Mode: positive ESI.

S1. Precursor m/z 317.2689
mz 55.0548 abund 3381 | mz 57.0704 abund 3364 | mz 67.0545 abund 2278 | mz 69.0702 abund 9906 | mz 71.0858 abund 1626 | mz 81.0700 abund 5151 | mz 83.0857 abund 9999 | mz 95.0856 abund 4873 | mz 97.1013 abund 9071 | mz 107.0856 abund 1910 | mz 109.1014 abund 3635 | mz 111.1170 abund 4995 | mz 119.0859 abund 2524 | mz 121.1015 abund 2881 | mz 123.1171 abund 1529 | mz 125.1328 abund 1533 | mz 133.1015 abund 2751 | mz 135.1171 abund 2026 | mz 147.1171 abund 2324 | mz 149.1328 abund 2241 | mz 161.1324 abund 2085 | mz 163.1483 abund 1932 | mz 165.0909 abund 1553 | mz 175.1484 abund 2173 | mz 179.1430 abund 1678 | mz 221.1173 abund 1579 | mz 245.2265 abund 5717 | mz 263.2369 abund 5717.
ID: Likely formula C18H36O4 ([M+H]+, ion C18H37O4+). Elutes at 4.5 min.
Peak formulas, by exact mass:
- m/z 263.2369 C18H31O+
- m/z 245.2265 C18H29+
- m/z 163.1483 C12H19+
- m/z 161.1324 C12H17+
- m/z 149.1328 C11H17+
- m/z 147.1171 C11H15+
- m/z 135.1171 C10H15+
- m/z 133.1015 C10H13+
- m/z 125.1328 C9H17+
- m/z 123.1171 C9H15+
- m/z 121.1015 C9H13+
- m/z 119.0859 C9H11+
- m/z 111.1170 C8H15+
- m/z 109.1014 C8H13+
- m/z 107.0856 C8H11+
- m/z 97.1013 C7H13+
- m/z 95.0856 C7H11+
- m/z 83.0857 C6H11+
- m/z 81.0700 C6H9+
- m/z 71.0858 C5H11+
- m/z 69.0702 C5H9+
- m/z 67.0545 C5H7+
- m/z 57.0704 C4H9+
- m/z 55.0548 C4H7+

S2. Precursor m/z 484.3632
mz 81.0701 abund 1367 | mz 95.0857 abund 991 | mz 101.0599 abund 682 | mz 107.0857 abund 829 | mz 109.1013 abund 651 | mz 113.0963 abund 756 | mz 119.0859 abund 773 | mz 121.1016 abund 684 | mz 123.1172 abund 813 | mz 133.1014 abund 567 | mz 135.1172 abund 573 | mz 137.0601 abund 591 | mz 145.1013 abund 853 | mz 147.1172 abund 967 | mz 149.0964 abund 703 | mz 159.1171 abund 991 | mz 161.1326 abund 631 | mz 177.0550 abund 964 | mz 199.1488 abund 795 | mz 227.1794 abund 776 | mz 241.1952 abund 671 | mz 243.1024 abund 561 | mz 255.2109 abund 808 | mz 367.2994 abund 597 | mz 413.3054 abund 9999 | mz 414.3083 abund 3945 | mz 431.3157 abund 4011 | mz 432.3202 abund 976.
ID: Likely formula C27H46O6 ([M+NH4]+, ion C27H50NO6+). Class: Steroids and steroid derivatives. Elutes at 4.5 min.
Peak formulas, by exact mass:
- m/z 431.3157 C27H43O4+
- m/z 413.3054 C27H41O3+
- m/z 367.2994 C26H39O+
- m/z 255.2109 C19H27+
- m/z 243.1024 C15H15O3+
- m/z 241.1952 C18H25+
- m/z 227.1794 C17H23+
- m/z 199.1488 C15H19+
- m/z 177.0550 C10H9O3+
- m/z 161.1326 C12H17+
- m/z 159.1171 C12H15+
- m/z 149.0964 C10H13O+
- m/z 147.1172 C11H15+
- m/z 145.1013 C11H13+
- m/z 137.0601 C8H9O2+
- m/z 135.1172 C10H15+
- m/z 133.1014 C10H13+
- m/z 123.1172 C9H15+
- m/z 121.1016 C9H13+
- m/z 119.0859 C9H11+
- m/z 113.0963 C7H13O+
- m/z 109.1013 C8H13+
- m/z 107.0857 C8H11+
- m/z 101.0599 C5H9O2+
- m/z 95.0857 C7H11+
- m/z 81.0701 C6H9+
Possible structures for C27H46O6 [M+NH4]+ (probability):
- CC(CCC(O)C(C)C(=O)O)C1CCC2C3C(O)CC4CC(O)CCC4(C)C3CC(O)C12C 0.13
- CC(CCCC(C)(O)C(=O)O)C1CCC2C3C(O)CC4CC(O)CCC4(C)C3CC(O)C12C 0.11
- CC(CCC(O)C(C)C(=O)O)C1C(O)CC2C3C(O)CC4CC(O)CCC4(C)C3CCC21C 0.03
- not listed 0.73

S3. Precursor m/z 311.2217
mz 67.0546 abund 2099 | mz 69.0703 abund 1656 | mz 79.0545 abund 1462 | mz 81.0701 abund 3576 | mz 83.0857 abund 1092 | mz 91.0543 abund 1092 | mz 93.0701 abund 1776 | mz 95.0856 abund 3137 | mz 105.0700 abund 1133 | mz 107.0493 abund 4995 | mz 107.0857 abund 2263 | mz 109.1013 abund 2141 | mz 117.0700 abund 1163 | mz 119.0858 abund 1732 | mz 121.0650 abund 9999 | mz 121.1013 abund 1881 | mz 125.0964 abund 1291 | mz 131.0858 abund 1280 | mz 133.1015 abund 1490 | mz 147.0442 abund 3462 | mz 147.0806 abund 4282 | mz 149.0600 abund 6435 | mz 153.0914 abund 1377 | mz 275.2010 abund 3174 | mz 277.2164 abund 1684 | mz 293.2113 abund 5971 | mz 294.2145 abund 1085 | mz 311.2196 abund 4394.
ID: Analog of Muronic acid (C=C1C(=O)OC(CCCCCCCCCCCCCC(C)=O)C1C(=O)O); mass difference -56.0262, -C3H4O. Ion C18H31O4+, neutral C18H30O4. The link is tentative. Elutes at 4.5 min.
Peak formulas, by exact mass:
- m/z 311.2196 precursor
- m/z 293.2113 C18H29O3+
- m/z 275.2010 C18H27O2+
- m/z 149.0600 C9H9O2+
- m/z 147.0806 C10H11O+
- m/z 133.1015 C10H13+
- m/z 131.0858 C10H11+
- m/z 121.1013 C9H13+
- m/z 121.0650 C8H9O+
- m/z 119.0858 C9H11+
- m/z 117.0700 C9H9+
- m/z 109.1013 C8H13+
- m/z 107.0857 C8H11+
- m/z 107.0493 C7H7O+
- m/z 105.0700 C8H9+
- m/z 95.0856 C7H11+
- m/z 93.0701 C7H9+
- m/z 91.0543 C7H7+
- m/z 83.0857 C6H11+
- m/z 81.0701 C6H9+
- m/z 79.0545 C6H7+
- m/z 69.0703 C5H9+
- m/z 67.0546 C5H7+

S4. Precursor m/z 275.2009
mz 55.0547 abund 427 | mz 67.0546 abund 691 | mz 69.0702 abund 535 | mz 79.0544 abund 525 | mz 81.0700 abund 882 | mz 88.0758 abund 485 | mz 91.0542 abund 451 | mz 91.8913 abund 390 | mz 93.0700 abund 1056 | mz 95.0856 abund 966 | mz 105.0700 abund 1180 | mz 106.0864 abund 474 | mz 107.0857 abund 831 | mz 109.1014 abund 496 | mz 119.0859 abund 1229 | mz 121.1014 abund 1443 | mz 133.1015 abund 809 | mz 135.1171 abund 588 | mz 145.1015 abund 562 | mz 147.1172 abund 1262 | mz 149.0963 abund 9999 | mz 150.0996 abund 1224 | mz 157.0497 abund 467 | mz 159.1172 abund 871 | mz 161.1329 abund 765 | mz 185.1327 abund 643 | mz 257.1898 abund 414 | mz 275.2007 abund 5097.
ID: The ion is C18H27O2+. Elutes at 4.6 min.
Peak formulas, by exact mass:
- m/z 275.2007 precursor
- m/z 257.1898 C18H25O+
- m/z 185.1327 C14H17+
- m/z 161.1329 C12H17+
- m/z 159.1172 C12H15+
- m/z 149.0963 C10H13O+
- m/z 147.1172 C11H15+
- m/z 145.1015 C11H13+
- m/z 135.1171 C10H15+
- m/z 133.1015 C10H13+
- m/z 121.1014 C9H13+
- m/z 119.0859 C9H11+
- m/z 109.1014 C8H13+
- m/z 107.0857 C8H11+
- m/z 105.0700 C8H9+
- m/z 95.0856 C7H11+
- m/z 93.0700 C7H9+
- m/z 91.0542 C7H7+
- m/z 81.0700 C6H9+
- m/z 79.0544 C6H7+
- m/z 69.0702 C5H9+
- m/z 67.0546 C5H7+
- m/z 55.0547 C4H7+

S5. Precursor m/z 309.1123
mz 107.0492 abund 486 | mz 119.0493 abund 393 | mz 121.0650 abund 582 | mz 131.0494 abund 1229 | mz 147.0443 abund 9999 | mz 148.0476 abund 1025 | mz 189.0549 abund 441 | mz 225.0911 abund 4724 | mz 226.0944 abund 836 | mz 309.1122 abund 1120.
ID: Putatively Bisdemethoxycurcumin (C19H16O4, [M+H]+): O=C(C=Cc1ccc(O)cc1)CC(=O)C=Cc1ccc(O)cc1 The spectrum does not separate it from 5-hydroxy-1,7-bis(4-hydroxyphenyl)hepta-1,4,6-trien-3-one (O=C(C=Cc1ccc(O)cc1)C=C(O)C=Cc1ccc(O)cc1). Elutes at 4.6 min.
Peak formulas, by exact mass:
- m/z 309.1122 precursor
- m/z 225.0911 C15H13O2+
- m/z 189.0549 C11H9O3+
- m/z 147.0443 C9H7O2+
- m/z 131.0494 C9H7O+
- m/z 121.0650 C8H9O+
- m/z 119.0493 C8H7O+
- m/z 107.0492 C7H7O+

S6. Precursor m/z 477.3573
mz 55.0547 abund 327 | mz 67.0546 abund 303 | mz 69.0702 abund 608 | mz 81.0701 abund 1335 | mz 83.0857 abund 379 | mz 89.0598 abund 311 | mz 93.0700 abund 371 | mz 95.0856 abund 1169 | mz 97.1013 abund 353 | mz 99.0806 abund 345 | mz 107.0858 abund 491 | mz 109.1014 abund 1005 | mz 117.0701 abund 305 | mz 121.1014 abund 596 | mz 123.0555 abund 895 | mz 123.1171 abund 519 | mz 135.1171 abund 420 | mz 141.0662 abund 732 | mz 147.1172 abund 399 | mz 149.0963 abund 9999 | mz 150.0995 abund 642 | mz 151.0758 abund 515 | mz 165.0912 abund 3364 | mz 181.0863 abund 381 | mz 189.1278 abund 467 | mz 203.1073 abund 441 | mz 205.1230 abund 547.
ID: The ion is C29H49O5+. Class: Prenol lipids. Elutes at 4.6 min.
Peak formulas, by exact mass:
- m/z 205.1230 C13H17O2+
- m/z 203.1073 C13H15O2+
- m/z 189.1278 C13H17O+
- m/z 165.0912 C10H13O2+
- m/z 151.0758 C9H11O2+
- m/z 149.0963 C10H13O+
- m/z 135.1171 C10H15+
- m/z 123.1171 C9H15+
- m/z 121.1014 C9H13+
- m/z 109.1014 C8H13+
- m/z 107.0858 C8H11+
- m/z 95.0856 C7H11+
- m/z 81.0701 C6H9+
- m/z 69.0702 C5H9+

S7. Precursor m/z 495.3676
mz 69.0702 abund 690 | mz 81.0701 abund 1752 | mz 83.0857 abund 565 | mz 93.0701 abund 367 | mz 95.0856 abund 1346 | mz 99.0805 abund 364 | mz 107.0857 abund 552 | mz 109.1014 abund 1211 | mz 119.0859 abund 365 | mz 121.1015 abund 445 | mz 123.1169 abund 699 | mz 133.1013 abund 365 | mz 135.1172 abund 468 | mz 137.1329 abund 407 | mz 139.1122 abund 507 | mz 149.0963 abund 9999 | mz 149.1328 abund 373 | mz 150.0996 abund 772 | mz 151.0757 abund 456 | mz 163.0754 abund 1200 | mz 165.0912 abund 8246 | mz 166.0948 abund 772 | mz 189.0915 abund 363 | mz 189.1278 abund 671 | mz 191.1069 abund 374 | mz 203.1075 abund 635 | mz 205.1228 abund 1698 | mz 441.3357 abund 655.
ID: Likely formula C29H50O6 ([M+H]+, ion C29H51O6+). Elutes at 4.6 min.
Peak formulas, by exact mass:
- m/z 441.3357 C29H45O3+
- m/z 205.1228 C13H17O2+
- m/z 203.1075 C13H15O2+
- m/z 189.1278 C13H17O+
- m/z 165.0912 C10H13O2+
- m/z 163.0754 C10H11O2+
- m/z 151.0757 C9H11O2+
- m/z 149.0963 C10H13O+
- m/z 139.1122 C9H15O+
- m/z 137.1329 C10H17+
- m/z 135.1172 C10H15+
- m/z 123.1169 C9H15+
- m/z 121.1015 C9H13+
- m/z 109.1014 C8H13+
- m/z 107.0857 C8H11+
- m/z 95.0856 C7H11+
- m/z 83.0857 C6H11+
- m/z 81.0701 C6H9+
- m/z 69.0702 C5H9+

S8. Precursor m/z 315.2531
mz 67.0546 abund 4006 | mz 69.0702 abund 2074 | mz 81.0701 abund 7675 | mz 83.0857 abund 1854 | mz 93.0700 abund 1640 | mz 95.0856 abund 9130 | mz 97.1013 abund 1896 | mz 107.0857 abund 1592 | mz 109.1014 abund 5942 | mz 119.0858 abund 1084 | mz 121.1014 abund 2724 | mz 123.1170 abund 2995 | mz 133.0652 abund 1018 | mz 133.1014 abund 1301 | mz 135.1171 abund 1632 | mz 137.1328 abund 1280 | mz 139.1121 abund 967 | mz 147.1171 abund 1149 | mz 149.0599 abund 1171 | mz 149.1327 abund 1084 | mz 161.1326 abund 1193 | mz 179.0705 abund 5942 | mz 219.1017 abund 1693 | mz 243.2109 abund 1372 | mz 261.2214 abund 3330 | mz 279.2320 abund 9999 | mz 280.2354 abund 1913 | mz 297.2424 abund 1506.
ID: Likely formula C18H34O4 ([M+H]+, ion C18H35O4+). Elutes at 4.6 min.
Peak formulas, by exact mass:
- m/z 297.2424 C18H33O3+
- m/z 279.2320 C18H31O2+
- m/z 261.2214 C18H29O+
- m/z 243.2109 C18H27+
- m/z 161.1326 C12H17+
- m/z 149.1327 C11H17+
- m/z 147.1171 C11H15+
- m/z 139.1121 C9H15O+
- m/z 137.1328 C10H17+
- m/z 135.1171 C10H15+
- m/z 133.1014 C10H13+
- m/z 133.0652 C9H9O+
- m/z 123.1170 C9H15+
- m/z 121.1014 C9H13+
- m/z 119.0858 C9H11+
- m/z 109.1014 C8H13+
- m/z 107.0857 C8H11+
- m/z 97.1013 C7H13+
- m/z 95.0856 C7H11+
- m/z 93.0700 C7H9+
- m/z 83.0857 C6H11+
- m/z 81.0701 C6H9+
- m/z 69.0702 C5H9+
- m/z 67.0546 C5H7+
Possible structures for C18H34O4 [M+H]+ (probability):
- 18-hydroxy-(9,10)-epoxy-octadecanoate, O=C(O)CCCCCCCC1OC1CCCCCCCCO 0.10
- not listed 0.90

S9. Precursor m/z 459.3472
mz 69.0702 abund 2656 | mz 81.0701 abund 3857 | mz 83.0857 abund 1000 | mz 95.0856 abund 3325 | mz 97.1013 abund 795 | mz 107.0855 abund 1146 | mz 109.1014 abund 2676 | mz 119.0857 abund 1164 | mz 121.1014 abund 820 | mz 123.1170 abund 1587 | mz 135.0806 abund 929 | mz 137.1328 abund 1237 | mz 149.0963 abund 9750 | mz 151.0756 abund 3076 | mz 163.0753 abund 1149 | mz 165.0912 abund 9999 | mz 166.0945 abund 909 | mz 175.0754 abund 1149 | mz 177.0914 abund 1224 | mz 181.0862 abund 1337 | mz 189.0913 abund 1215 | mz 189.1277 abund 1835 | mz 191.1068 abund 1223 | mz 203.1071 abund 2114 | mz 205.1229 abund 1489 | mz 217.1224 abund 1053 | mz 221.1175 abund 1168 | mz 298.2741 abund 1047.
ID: The ion is C29H47O4+. Elutes at 4.6 min.
Peak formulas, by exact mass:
- m/z 221.1175 C13H17O3+
- m/z 217.1224 C14H17O2+
- m/z 205.1229 C13H17O2+
- m/z 203.1071 C13H15O2+
- m/z 191.1068 C12H15O2+
- m/z 189.1277 C13H17O+
- m/z 189.0913 C12H13O2+
- m/z 181.0862 C10H13O3+
- m/z 177.0914 C11H13O2+
- m/z 175.0754 C11H11O2+
- m/z 165.0912 C10H13O2+
- m/z 163.0753 C10H11O2+
- m/z 151.0756 C9H11O2+
- m/z 149.0963 C10H13O+
- m/z 137.1328 C10H17+
- m/z 135.0806 C9H11O+
- m/z 123.1170 C9H15+
- m/z 121.1014 C9H13+
- m/z 119.0857 C9H11+
- m/z 109.1014 C8H13+
- m/z 107.0855 C8H11+
- m/z 97.1013 C7H13+
- m/z 95.0856 C7H11+
- m/z 83.0857 C6H11+
- m/z 81.0701 C6H9+
- m/z 69.0702 C5H9+

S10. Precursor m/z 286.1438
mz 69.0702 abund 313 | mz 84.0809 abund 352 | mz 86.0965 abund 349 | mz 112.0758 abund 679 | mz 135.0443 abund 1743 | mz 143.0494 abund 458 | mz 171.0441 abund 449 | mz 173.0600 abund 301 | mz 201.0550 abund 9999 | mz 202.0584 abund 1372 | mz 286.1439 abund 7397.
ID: The ion is C17H20NO3+. Elutes at 4.6 min.
Peak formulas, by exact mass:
- m/z 286.1439 precursor
- m/z 201.0550 C12H9O3+
- m/z 171.0441 C11H7O2+
- m/z 143.0494 C10H7O+
- m/z 135.0443 C8H7O2+
- m/z 112.0758 C6H10NO+

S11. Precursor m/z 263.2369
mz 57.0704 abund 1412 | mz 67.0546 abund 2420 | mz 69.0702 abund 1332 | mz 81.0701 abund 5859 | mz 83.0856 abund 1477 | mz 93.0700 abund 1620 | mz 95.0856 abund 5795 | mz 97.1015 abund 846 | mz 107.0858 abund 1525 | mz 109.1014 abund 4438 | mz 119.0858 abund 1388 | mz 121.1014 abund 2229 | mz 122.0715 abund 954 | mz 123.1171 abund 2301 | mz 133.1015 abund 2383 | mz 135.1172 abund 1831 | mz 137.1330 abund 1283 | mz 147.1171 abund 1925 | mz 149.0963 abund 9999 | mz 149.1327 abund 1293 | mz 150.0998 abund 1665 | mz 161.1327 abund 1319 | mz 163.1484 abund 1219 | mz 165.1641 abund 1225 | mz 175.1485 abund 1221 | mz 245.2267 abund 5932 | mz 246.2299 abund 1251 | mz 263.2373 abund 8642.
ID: The ion is C18H31O+. Elutes at 4.7 min.
Peak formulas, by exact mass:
- m/z 263.2373 precursor
- m/z 245.2267 C18H29+
- m/z 175.1485 C13H19+
- m/z 165.1641 C12H21+
- m/z 163.1484 C12H19+
- m/z 161.1327 C12H17+
- m/z 149.1327 C11H17+
- m/z 149.0963 C10H13O+
- m/z 147.1171 C11H15+
- m/z 137.1330 C10H17+
- m/z 135.1172 C10H15+
- m/z 133.1015 C10H13+
- m/z 123.1171 C9H15+
- m/z 121.1014 C9H13+
- m/z 119.0858 C9H11+
- m/z 109.1014 C8H13+
- m/z 107.0858 C8H11+
- m/z 97.1015 C7H13+
- m/z 95.0856 C7H11+
- m/z 93.0700 C7H9+
- m/z 83.0856 C6H11+
- m/z 81.0701 C6H9+
- m/z 69.0702 C5H9+
- m/z 67.0546 C5H7+
- m/z 57.0704 C4H9+

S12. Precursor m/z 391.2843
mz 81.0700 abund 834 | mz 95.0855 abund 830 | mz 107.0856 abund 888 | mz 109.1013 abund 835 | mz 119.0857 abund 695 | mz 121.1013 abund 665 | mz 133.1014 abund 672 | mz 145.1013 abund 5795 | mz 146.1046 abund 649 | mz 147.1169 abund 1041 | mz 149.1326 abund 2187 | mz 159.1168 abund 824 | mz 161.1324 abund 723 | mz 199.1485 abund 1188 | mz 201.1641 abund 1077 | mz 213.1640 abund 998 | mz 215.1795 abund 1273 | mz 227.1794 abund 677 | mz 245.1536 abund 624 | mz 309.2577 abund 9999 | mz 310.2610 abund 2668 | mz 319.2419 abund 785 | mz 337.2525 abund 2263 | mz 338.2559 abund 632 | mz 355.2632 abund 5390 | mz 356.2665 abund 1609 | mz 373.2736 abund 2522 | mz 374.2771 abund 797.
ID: [M+H]+ of 12-Ketolithocholic acid (C24H38O4); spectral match. CC(CCC(=O)O)C1CCC2C3CCC4CC(O)CCC4(C)C3CC(=O)C12C. Elutes at 4.7 min.
Peak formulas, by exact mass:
- m/z 373.2736 C24H37O3+
- m/z 355.2632 C24H35O2+
- m/z 337.2525 C24H33O+
- m/z 319.2419 C24H31+
- m/z 309.2577 C23H33+
- m/z 245.1536 C16H21O2+
- m/z 227.1794 C17H23+
- m/z 215.1795 C16H23+
- m/z 213.1640 C16H21+
- m/z 201.1641 C15H21+
- m/z 199.1485 C15H19+
- m/z 161.1324 C12H17+
- m/z 159.1168 C12H15+
- m/z 149.1326 C11H17+
- m/z 147.1169 C11H15+
- m/z 145.1013 C11H13+
- m/z 133.1014 C10H13+
- m/z 121.1013 C9H13+
- m/z 119.0857 C9H11+
- m/z 109.1013 C8H13+
- m/z 107.0856 C8H11+
- m/z 95.0855 C7H11+
- m/z 81.0700 C6H9+

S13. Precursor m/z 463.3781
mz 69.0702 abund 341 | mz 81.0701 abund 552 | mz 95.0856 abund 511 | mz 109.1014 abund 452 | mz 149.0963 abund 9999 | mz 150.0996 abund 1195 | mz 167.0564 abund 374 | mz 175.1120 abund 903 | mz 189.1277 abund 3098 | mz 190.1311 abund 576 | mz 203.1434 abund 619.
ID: The ion is C29H51O4+. Elutes at 4.7 min.
Peak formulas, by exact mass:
- m/z 203.1434 C14H19O+
- m/z 189.1277 C13H17O+
- m/z 175.1120 C12H15O+
- m/z 149.0963 C10H13O+
- m/z 109.1014 C8H13+
- m/z 95.0856 C7H11+
- m/z 81.0701 C6H9+

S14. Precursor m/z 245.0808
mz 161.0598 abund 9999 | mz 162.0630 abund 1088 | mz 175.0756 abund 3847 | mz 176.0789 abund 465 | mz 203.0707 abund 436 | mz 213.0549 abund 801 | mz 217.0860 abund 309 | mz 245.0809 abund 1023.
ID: The ion is C14H13O4+. Elutes at 4.7 min.
Peak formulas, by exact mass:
- m/z 245.0809 precursor
- m/z 213.0549 C13H9O3+
- m/z 203.0707 C12H11O3+
- m/z 175.0756 C11H11O2+
- m/z 161.0598 C10H9O2+
Possible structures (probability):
- COc1cc(C=CC2CC(O)=CC(=O)O2)ccc1O as [M+H-H2O]+ 0.07
- COc1ccc(C=Cc2cc(=O)cc(O)o2)cc1 as [M+H]+ (in silico) 0.04
- not listed 0.89

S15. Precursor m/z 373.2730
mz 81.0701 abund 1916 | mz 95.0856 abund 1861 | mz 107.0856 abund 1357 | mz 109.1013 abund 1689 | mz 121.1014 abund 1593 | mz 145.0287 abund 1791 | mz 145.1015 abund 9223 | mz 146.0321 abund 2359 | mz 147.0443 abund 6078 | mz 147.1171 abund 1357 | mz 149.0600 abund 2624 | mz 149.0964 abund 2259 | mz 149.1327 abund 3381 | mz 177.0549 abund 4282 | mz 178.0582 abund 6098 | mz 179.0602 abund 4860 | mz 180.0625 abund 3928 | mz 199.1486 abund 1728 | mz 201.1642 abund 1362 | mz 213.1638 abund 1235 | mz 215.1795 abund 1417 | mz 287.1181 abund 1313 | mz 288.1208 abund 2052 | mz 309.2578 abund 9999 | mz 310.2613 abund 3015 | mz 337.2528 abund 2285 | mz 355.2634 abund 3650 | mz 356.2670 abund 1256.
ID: The ion is C24H37O3+. Class: Steroids and steroid derivatives. Elutes at 4.7 min.
Peak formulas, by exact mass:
- m/z 355.2634 C24H35O2+
- m/z 337.2528 C24H33O+
- m/z 309.2578 C23H33+
- m/z 215.1795 C16H23+
- m/z 213.1638 C16H21+
- m/z 201.1642 C15H21+
- m/z 199.1486 C15H19+
- m/z 177.0549 C10H9O3+
- m/z 149.1327 C11H17+
- m/z 149.0964 C10H13O+
- m/z 149.0600 C9H9O2+
- m/z 147.1171 C11H15+
- m/z 147.0443 C9H7O2+
- m/z 145.1015 C11H13+
- m/z 145.0287 C9H5O2+
- m/z 121.1014 C9H13+
- m/z 109.1013 C8H13+
- m/z 107.0856 C8H11+
- m/z 95.0856 C7H11+
- m/z 81.0701 C6H9+
Possible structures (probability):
- CC(CCC(=O)O)C1CCC2C3CCC4CC=CCC4(C)C3CC(=O)C12C as [M+H]+ (in silico) 0.06
- 12-Ketolithocholic acid, CC(CCC(=O)O)C1CCC2C3CCC4CC(O)CCC4(C)C3CC(=O)C12C as [M+H-H2O]+ 0.04
- not listed 0.90

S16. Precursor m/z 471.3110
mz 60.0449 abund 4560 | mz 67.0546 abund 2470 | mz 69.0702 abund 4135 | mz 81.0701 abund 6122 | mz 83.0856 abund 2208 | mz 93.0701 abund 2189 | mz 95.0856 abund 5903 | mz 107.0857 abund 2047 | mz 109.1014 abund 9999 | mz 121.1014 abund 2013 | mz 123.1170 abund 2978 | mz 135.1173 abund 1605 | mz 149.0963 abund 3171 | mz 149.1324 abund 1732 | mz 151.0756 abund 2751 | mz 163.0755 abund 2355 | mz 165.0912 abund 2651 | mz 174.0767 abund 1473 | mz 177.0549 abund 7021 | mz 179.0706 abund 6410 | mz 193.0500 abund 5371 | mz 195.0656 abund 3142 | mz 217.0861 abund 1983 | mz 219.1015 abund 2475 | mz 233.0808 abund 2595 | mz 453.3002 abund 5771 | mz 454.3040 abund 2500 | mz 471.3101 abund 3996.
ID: The ion is C29H43O5+. Elutes at 4.7 min.
Peak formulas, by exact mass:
- m/z 471.3101 precursor
- m/z 453.3002 C29H41O4+
- m/z 233.0808 C13H13O4+
- m/z 219.1015 C13H15O3+
- m/z 217.0861 C13H13O3+
- m/z 195.0656 C10H11O4+
- m/z 193.0500 C10H9O4+
- m/z 179.0706 C10H11O3+
- m/z 177.0549 C10H9O3+
- m/z 165.0912 C10H13O2+
- m/z 163.0755 C10H11O2+
- m/z 151.0756 C9H11O2+
- m/z 149.1324 C11H17+
- m/z 149.0963 C10H13O+
- m/z 135.1173 C10H15+
- m/z 123.1170 C9H15+
- m/z 121.1014 C9H13+
- m/z 109.1014 C8H13+
- m/z 107.0857 C8H11+
- m/z 95.0856 C7H11+
- m/z 93.0701 C7H9+
- m/z 83.0856 C6H11+
- m/z 81.0701 C6H9+
- m/z 69.0702 C5H9+
- m/z 67.0546 C5H7+
Possible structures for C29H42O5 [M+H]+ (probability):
- CC(=CCCC(C)=CCCC1(C)CCc2c(C)c(O)c(C=O)c(C)c2O1)CCC=C(CO)CO 0.08
- Kendomycin B, CC1=CC(C)CCC2OC(C3=C(O)C(=O)C=C4OC(O)(C=C43)C(C)CC(C)C1)C(C)C(C)C2C 0.03
- not listed 0.89

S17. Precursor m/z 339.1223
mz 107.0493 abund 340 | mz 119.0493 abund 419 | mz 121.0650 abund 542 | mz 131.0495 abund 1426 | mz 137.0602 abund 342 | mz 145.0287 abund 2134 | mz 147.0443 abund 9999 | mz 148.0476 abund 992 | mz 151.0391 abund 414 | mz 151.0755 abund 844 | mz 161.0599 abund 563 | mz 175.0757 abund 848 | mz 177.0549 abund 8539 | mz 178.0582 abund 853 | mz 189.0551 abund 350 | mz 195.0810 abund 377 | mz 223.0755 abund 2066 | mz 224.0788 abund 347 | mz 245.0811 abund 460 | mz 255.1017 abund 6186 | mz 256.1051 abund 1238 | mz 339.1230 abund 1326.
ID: [M+H]+ of Demethoxycurcumin (C20H18O5); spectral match. COc1cc(C=CC(=O)CC(=O)C=Cc2ccc(O)cc2)ccc1O. Elutes at 4.7 min.
Peak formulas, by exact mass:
- m/z 339.1230 precursor
- m/z 255.1017 C16H15O3+
- m/z 245.0811 C14H13O4+ (piece *C=CC(=O)CC(=O)C=Cc1ccc(O)c(OC)c1)
- m/z 223.0755 C15H11O2+
- m/z 195.0810 C14H11O+
- m/z 189.0551 C11H9O3+
- m/z 177.0549 C10H9O3+ feruloyl acylium
- m/z 175.0757 C11H11O2+
- m/z 161.0599 C10H9O2+ (piece *CC(=O)C=Cc1ccc(O)cc1)
- m/z 151.0755 C9H11O2+
- m/z 151.0391 C8H7O3+
- m/z 147.0443 C9H7O2+ coumaroyl acylium
- m/z 145.0287 C9H5O2+
- m/z 137.0602 C8H9O2+
- m/z 131.0495 C9H7O+
- m/z 121.0650 C8H9O+ (piece *C=Cc1ccc(O)cc1)
- m/z 119.0493 C8H7O+ (piece *C=Cc1ccc(O)cc1)

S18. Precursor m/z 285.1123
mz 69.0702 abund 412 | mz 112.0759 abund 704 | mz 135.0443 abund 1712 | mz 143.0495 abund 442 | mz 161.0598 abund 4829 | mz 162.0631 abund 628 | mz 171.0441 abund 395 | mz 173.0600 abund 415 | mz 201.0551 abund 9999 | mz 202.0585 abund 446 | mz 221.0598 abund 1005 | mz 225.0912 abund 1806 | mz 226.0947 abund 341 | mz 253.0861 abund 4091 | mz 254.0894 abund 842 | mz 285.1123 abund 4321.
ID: The ion is C17H17O4+. Elutes at 4.7 min.
Peak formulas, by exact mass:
- m/z 285.1123 precursor
- m/z 253.0861 C16H13O3+
- m/z 225.0912 C15H13O2+
- m/z 221.0598 C15H9O2+
- m/z 201.0551 C12H9O3+
- m/z 173.0600 C11H9O2+
- m/z 161.0598 C10H9O2+
- m/z 143.0495 C10H7O+
- m/z 135.0443 C8H7O2+
- m/z 69.0702 C5H9+

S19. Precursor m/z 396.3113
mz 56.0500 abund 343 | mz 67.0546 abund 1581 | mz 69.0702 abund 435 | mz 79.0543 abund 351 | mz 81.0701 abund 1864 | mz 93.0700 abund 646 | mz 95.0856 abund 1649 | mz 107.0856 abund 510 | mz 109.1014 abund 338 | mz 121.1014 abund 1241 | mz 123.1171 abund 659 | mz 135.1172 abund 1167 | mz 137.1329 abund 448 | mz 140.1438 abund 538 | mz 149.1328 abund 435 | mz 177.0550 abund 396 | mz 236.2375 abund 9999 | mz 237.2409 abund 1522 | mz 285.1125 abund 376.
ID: The ion is C23H42NO4+. Elutes at 4.7 min.
Peak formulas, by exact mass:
- m/z 236.2375 C16H30N+
- m/z 149.1328 C11H17+
- m/z 140.1438 C9H18N+
- m/z 137.1329 C10H17+
- m/z 135.1172 C10H15+
- m/z 123.1171 C9H15+
- m/z 121.1014 C9H13+
- m/z 107.0856 C8H11+
- m/z 95.0856 C7H11+
- m/z 93.0700 C7H9+
- m/z 81.0701 C6H9+
- m/z 69.0702 C5H9+
- m/z 67.0546 C5H7+

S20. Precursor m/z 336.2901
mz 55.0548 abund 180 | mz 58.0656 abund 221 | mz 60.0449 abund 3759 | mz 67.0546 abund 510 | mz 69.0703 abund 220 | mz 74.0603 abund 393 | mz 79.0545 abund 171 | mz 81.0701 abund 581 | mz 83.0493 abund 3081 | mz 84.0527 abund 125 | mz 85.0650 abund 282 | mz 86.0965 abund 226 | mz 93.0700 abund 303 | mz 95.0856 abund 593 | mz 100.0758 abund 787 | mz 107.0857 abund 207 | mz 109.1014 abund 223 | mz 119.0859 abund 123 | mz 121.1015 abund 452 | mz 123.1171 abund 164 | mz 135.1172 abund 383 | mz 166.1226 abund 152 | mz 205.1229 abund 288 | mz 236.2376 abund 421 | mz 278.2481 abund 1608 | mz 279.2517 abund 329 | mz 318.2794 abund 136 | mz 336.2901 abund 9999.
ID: The ion is C21H38NO2+. Elutes at 4.7 min.
Peak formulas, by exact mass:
- m/z 336.2901 precursor
- m/z 278.2481 C18H32NO+
- m/z 236.2376 C16H30N+
- m/z 166.1226 C10H16NO+
- m/z 135.1172 C10H15+
- m/z 123.1171 C9H15+
- m/z 121.1015 C9H13+
- m/z 109.1014 C8H13+
- m/z 107.0857 C8H11+
- m/z 100.0758 C5H10NO+
- m/z 95.0856 C7H11+
- m/z 93.0700 C7H9+
- m/z 86.0965 C5H12N+
- m/z 85.0650 C5H9O+
- m/z 83.0493 C5H7O+
- m/z 81.0701 C6H9+
- m/z 79.0545 C6H7+
- m/z 74.0603 C3H8NO+
- m/z 69.0703 C5H9+
- m/z 67.0546 C5H7+
- m/z 60.0449 C2H6NO+
- m/z 58.0656 C3H8N+
- m/z 55.0548 C4H7+

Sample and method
Organism: Homo sapiens
MS platform: Q Exactive
Study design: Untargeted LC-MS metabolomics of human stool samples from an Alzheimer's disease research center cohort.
Material: stool
Data set: U19 Stanford ADRC Samples
Repository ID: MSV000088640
